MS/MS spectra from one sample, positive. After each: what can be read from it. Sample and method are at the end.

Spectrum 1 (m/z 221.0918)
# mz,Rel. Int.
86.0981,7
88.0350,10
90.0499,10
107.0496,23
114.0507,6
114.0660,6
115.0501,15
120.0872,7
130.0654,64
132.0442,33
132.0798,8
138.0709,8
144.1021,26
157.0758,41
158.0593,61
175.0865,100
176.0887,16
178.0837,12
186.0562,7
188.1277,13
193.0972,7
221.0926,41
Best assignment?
Likely formula C11H12N2O3 ([M+H]+, ion C11H13N2O3+). Confidence 0.92. Retention 33 s.
Ranked candidates for C11H12N2O3 [M+H]+: Oxindolylalanine, NC(CC1C(=O)Nc2ccccc21)C(=O)O: 52%; 2-(3-amino-2-oxo-3,4-dihydro-1H-quinolin-4-yl)acetic acid, NC1C(=O)Nc2ccccc2C1CC(=O)O: 4%; something else: 44%
Peak assignments: 107.0496 = C7H7O+; 115.0501 = C4H7N2O2+; 130.0654 = C9H8N+ loss of C2H5NO3; 132.0442 = C8H6NO+ loss of C3H7NO2; 132.0798 = C9H10N+ loss of C2H3NO3; 157.0758 = C10H9N2+ loss of CH2O2 + H2O; 158.0593 = C10H8NO+ loss of CH5NO2; 175.0865 = C10H11N2O+ loss of CH2O2; 193.0972 = C10H13N2O2+ loss of CO; 221.0926 = C11H13N2O3+ precursor

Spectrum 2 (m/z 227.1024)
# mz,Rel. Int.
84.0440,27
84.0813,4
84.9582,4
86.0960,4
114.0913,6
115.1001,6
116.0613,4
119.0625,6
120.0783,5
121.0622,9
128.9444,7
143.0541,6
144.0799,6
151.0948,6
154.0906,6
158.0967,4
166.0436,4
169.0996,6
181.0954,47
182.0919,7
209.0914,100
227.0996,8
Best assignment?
The ion is C10H15N2O4+. Confidence 0.99. Retention 34 s.
Peak assignments: 84.0440 = C4H6NO+; 86.0960 = C5H12N+; 114.0913 = C6H12NO+; 181.0954 = C9H13N2O2+ loss of CH2O2; 209.0914 = C10H13N2O3+ loss of H2O; 227.0996 = C10H15N2O4+ precursor

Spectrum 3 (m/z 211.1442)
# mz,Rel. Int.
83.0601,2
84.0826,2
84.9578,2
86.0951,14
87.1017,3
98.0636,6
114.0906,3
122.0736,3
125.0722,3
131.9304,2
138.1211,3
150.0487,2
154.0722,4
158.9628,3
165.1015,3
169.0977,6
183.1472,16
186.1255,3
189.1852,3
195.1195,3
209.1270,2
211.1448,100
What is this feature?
The ion is C11H19N2O2+. Likely class: Carboxylic acids and derivatives. Confidence 0.98. Retention 40 s.
Ranked candidates for C11H18N2O2 [M+H]+: Cyclo(proline-leucine), CC(C)CC1NC(=O)C2CCCN2C1=O: 10%; something else: 90%
Peak assignments: 83.0601 = C4H7N2+; 86.0951 = C5H12N+; 114.0906 = C6H12NO+ loss of C5H7NO; 154.0722 = C7H10N2O2+•; 165.1015 = C9H13N2O+ loss of C2H6O; 169.0977 = C8H13N2O2+ loss of C3H6; 183.1472 = C10H19N2O+ loss of CO; 211.1448 = C11H19N2O2+ precursor

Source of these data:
Study organism: Homo sapiens
Mass spectrometer: maXis
This injection: material: culture supernatant; extract: SPE, 100% methanol elution; medium: reinforced clostridial medium; setting: aerobic; method: C18 reverse phase, positive ESI, maXis Impact HD; strain: Actinomyces sp. F0386
Title: HMP cultures full set
